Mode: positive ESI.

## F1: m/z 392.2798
[81.071, 2](C6H9+) [84.081, 2](C5H10N+) [93.071, 3](C7H9+) [95.086, 5](C7H11+) [96.082, 2](C6H10N+)
[107.086, 2](C8H11+) [119.086, 2](C9H11+) [178.159, 6](C12H20N+) [204.175, 3](C14H22N+) [248.201, 4](C16H26NO+)
[266.212, 10](C16H28NO2+) [295.169, 5] [310.201, 4](C17H28NO4+ loss of C6H10) [313.180, 3] [329.176, 2]
[330.279, 13](C22H36NO+ loss of CH2O3) [348.290, 26](C22H38NO2+ loss of CO2) [356.225, 4] [357.172, 3] [374.233, 6]
[375.183, 4] [392.281, 100](C23H38NO4+ (precursor))
Call: Ion formula C23H38NO4+; adduct and structure open. Elutes at 6.5 min.

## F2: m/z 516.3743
[75.045, 43](C3H7O2+) [84.081, 14] [89.060, 93](C4H9O2+) [97.065, 20](C6H9O+) [98.097, 100]
[99.081, 17](C6H11O+) [101.060, 23](C5H9O2+) [103.076, 56](C5H11O2+) [110.097, 40] [112.112, 22]
[113.060, 20](C6H9O2+) [115.076, 49](C6H11O2+) [117.091, 53](C6H13O2+) [130.087, 17] [131.071, 15](C6H11O3+)
[133.086, 88](C6H13O3+) [147.102, 40](C7H15O3+) [147.113, 19] [173.118, 28](C9H17O3+) [175.133, 16](C9H19O3+)
[191.128, 37](C9H19O4+) [249.171, 15](C12H25O5+)
Call: Ion formula C24H54NO10+; adduct and structure open. Elutes at 6.5 min.

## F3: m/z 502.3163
[93.070, 5](C7H9+) [98.097, 100](C6H12N+) [107.050, 13](C7H7O+) [110.097, 66](C7H12N+) [193.086, 6](C11H13O3+)
[287.128, 21](C17H19O4+) [398.232, 9](C24H32NO4+) [466.297, 9](C29H40NO4+ loss of 2 H2O) [484.313, 15] [502.309, 21]
Call: Ion formula C29H44NO6+; adduct and structure open. Elutes at 6.5 min.

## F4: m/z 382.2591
[81.071, 5](C6H9+) [93.070, 5](C7H9+) [95.086, 6](C7H11+) [97.065, 4](C6H9O+) [107.086, 6](C8H11+)
[110.097, 14](C7H12N+) [115.076, 16](C6H11O2+) [131.070, 6](C6H11O3+) [133.101, 4](C10H13+) [194.154, 22](C12H20NO+)
[224.164, 13](C13H22NO2+) [301.144, 5] [319.154, 4] [328.227, 28](C21H30NO2+ loss of 3 H2O) [329.175, 6]
[346.238, 59](C21H32NO3+ loss of 2 H2O) [347.148, 5] [347.186, 9] [364.249, 29](C21H34NO4+ loss of H2O) [365.158, 6]
[365.200, 4] [382.259, 100](C21H36NO5+ (precursor))
Call: Tentative composition C21H36NO5+. Elutes at 6.6 min.

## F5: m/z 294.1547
[105.019, 5](C3H5O4+) [129.018, 7](C5H5O4+) [133.050, 10](C5H9O4+) [157.050, 100](C7H9O4+) [203.091, 14](C9H15O5+ loss of C3H9NO2)
Call: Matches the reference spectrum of Triethyl citrate. Formula C12H20O7, ion [M+NH4]+, structure C(C(=O)OCC)C(O)(CC(=O)OCC)C(=O)OCC. Elutes at 6.7 min.

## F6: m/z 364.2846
[84.081, 1](C5H10N+) [93.070, 1](C7H9+) [95.086, 1](C7H11+) [96.081, 1](C6H10N+) [108.081, 1](C7H10N+)
[124.112, 1](C8H14N+) [166.159, 1](C11H20N+) [178.159, 4](C12H20N+) [180.175, 1](C12H22N+) [204.175, 1](C14H22N+)
[264.196, 2](C16H26NO2+) [282.206, 11](C16H28NO3+ loss of C6H10) [346.274, 10](C22H36NO2+ loss of H2O) [364.285, 100](C22H38NO3+ (precursor))
Call: Ion formula C22H38NO3+; adduct and structure open. Elutes at 6.8 min.

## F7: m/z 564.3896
[79.055, 8](C6H7+) [81.070, 3](C6H9+) [95.086, 4](C7H11+) [96.081, 55](C6H10N+) [98.097, 3](C6H12N+)
[107.086, 5](C8H11+) [110.097, 3](C7H12N+) [119.086, 2](C9H11+) [123.081, 3](C8H11O+) [151.076, 3](C9H11O2+)
[252.196, 11](C15H26NO2+) [546.380, 9](C32H52NO6+ loss of H2O) [564.390, 100](C32H54NO7+ (precursor))
Call: Ion formula C32H54NO7+; adduct and structure open. Elutes at 6.8 min.

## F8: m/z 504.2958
[98.097, 8](C6H12N+) [110.097, 100](C7H12N+) [112.112, 5](C7H14N+) [486.286, 8](C28H40NO6+ loss of H2O) [504.296, 16](C28H42NO7+ (precursor))
Call: Precursor ion composition C28H42NO7+; no structure assigned. Elutes at 6.8 min.

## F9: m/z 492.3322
[93.070, 5](C7H9+) [95.086, 5](C7H11+) [109.065, 5](C7H9O+) [110.097, 73](C7H12N+) [124.112, 11](C8H14N+)
[430.332, 22](C27H44NO3+ loss of CH2O3) [448.342, 100](C27H46NO4+ loss of CO2) [492.336, 13](C28H46NO6+ (precursor))
Call: Ion formula C28H46NO6+; adduct and structure open. Elutes at 6.9 min.

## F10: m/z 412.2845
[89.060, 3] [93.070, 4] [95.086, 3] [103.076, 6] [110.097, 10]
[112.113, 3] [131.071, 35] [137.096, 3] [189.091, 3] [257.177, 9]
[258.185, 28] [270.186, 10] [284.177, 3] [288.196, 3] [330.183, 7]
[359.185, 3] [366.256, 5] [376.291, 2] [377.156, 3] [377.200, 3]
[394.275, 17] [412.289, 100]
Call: Not annotated. Elutes at 6.9 min.

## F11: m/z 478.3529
[79.055, 2](C6H7+) [81.070, 4](C6H9+) [93.070, 5](C7H9+) [95.050, 3](C6H7O+) [95.086, 3](C7H11+)
[105.070, 3](C8H9+) [107.086, 5](C8H11+) [109.065, 4](C7H9O+) [109.102, 3](C8H13+) [110.097, 60](C7H12N+)
[112.113, 3](C7H14N+) [121.102, 3](C9H13+) [124.112, 50](C8H14N+) [172.043, 3] [218.047, 3]
[430.332, 4](C27H44NO3+ loss of CH4O2) [442.334, 6](C28H44NO3+ loss of 2 H2O) [448.342, 10](C27H46NO4+ loss of CH2O) [460.343, 33](C28H46NO4+ loss of H2O) [478.354, 100](C28H48NO5+ (precursor))
Call: Ion formula C28H48NO5+; adduct and structure open. Elutes at 7.0 min.

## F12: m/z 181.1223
[79.055, 2](C6H7+) [81.071, 1](C6H9+) [83.050, 2](C5H7O+ loss of C6H10O) [93.070, 6](C7H9+ loss of C4H8O2) [95.050, 2](C6H7O+ loss of C5H10O)
[95.086, 2](C7H11+ loss of C4H6O2) [97.065, 2](C6H9O+ loss of C5H8O) [105.034, 1] [107.086, 5](C8H11+ loss of C3H6O2) [121.065, 2](C8H9O+ loss of C3H8O)
[121.101, 11](C9H13+ loss of C2H4O2) [123.081, 2](C8H11O+ loss of C3H6O) [125.060, 4](C7H9O2+ loss of C4H8) [135.081, 5](C9H11O+ loss of C2H6O) [135.117, 4](C10H15+ loss of CH2O2)
[139.076, 2](C8H11O2+ loss of C3H6) [139.112, 10](C9H15O+ loss of C2H2O) [145.101, 6](C11H13+ loss of 2 H2O) [153.127, 2](C10H17O+ loss of CO) [163.076, 3]
[163.112, 8](C11H15O+ loss of H2O) [181.122, 100](C11H17O2+ (precursor))
Call: Ion formula C11H17O2+; adduct and structure open. Elutes at 7.0 min.

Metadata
Source given for the study: environmental samples
MS platform: Q Exactive
Preparation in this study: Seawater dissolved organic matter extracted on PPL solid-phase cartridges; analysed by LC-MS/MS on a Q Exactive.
Extract: PPL solid phase extraction
Material: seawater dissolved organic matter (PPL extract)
Setting: coastal survey (SMART)
Project: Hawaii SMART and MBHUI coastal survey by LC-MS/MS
